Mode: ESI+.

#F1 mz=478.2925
strong (>30%): 337.2746 [C21H37O3+ loss of C2H8NO4P] 460.2913
weak (<5%): 417.1807 419.2783 461.2463
-> lysophosphatidylethanolamine; LPE 18:2; C23H44NO7P; [M+H]+. The chain is known only by its carbons and double bonds. tR 7.2 min.

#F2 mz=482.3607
strong (>30%): 104.1069 [C5H14NO+] 482.3598 [precursor]
medium (5-30%): 184.0736 [C5H15NO4P+]
weak (<5%): 124.9999 [C2H6O4P+] 240.0999 [C8H19NO5P+]
-> C24H52NO6P, seen as [M+H]+: LPC O-16:0. Could also be PC O-16:0. (ether lysophosphatidylcholine). tR 8.2 min.

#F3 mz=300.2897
strong (>30%): 283.2628 [C18H35O2+ loss of NH3]
medium (5-30%): 282.2188
weak (<5%): 283.8966
-> Composition C18H38NO2+; not identified further. tR 9.1 min.

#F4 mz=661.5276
strong (>30%): 184.0723
medium (5-30%): 643.5175 [C36H72N2O5P+ loss of H2O]
weak (<5%): 531.4038
-> Level 3: SM 31:1;O2 | C36H73N2O6P | [M+H]+. Sum composition; the individual chains are not resolved. tR 14.9 min.

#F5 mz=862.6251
strong (>30%): 264.2686 [C18H34N+]
medium (5-30%): 104.1072 [C5H14NO+] 118.9247 146.8670 178.8446 184.0735 215.2536 282.2794 [C18H36NO+] 395.0169 512.4902 520.5085 [C34H66NO2+] 655.0880
-> Ion C46H88NO13+, likely [M+H]+ of C46H87NO13; structure open. Likely class: Sphingolipids. tR 18.4 min.

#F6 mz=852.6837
strong (>30%): 184.0737 [C5H15NO4P+]
medium (5-30%): 852.6849 [precursor]
weak (<5%): 793.6133
-> Lipid PC O-42:4 (C50H94NO7P, [M+H]+); chains and positions are not fixed. tR 24.2 min.

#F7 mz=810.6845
strong (>30%): 264.2687 [C18H34N+]
medium (5-30%): 184.0737 252.2691 [C17H34N+] 282.2795 [C18H36NO+] 337.2744 [C21H37O3+] 630.6194 [C42H80NO2+ loss of C6H12O6] 632.6351 [C42H82NO2+ loss of C6H10O6]
weak (<5%): 266.2845 384.3846 618.6191 648.6300
-> Head-group and chain ions give hexosylceramide: HexCer 18:1;O2/24:1, C48H91NO8, [M+H]+. Double-bond positions are not determined. tR 24.2 min.

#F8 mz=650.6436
strong (>30%): 284.2952 [C18H38NO+] 632.6348 [C42H82NO2+ loss of H2O]
medium (5-30%): 266.2846 [C18H36N+] 282.2796 [C18H36NO+] 300.2898 [C18H38NO2+] 302.3057 [C18H40NO2+] 614.6241 [C42H80NO+ loss of 2 H2O] 650.6451 [precursor]
weak (<5%): 95.0854 264.2686 [C18H34N+] 265.2529 268.2998 366.3734 368.3891
-> Composition C42H84NO3+; not identified further. Likely class: Sphingolipids. tR 24.8 min.

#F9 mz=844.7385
strong (>30%): 547.4833 573.4989 827.7618
medium (5-30%): 545.5275 [C37H69O2+] 601.5337 809.7504
weak (<5%): 575.4878
-> Composition C53H98NO6+; not identified further. Likely class: Glycerolipids. tR 26.7 min.

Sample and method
MS platform: LTQ Velos ETD
Study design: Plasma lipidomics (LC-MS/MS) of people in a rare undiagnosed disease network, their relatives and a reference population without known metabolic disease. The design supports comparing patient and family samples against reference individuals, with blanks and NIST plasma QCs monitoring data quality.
Method: LC-MS/MS lipidomics positive mode
Run type: pooled QC
Dataset: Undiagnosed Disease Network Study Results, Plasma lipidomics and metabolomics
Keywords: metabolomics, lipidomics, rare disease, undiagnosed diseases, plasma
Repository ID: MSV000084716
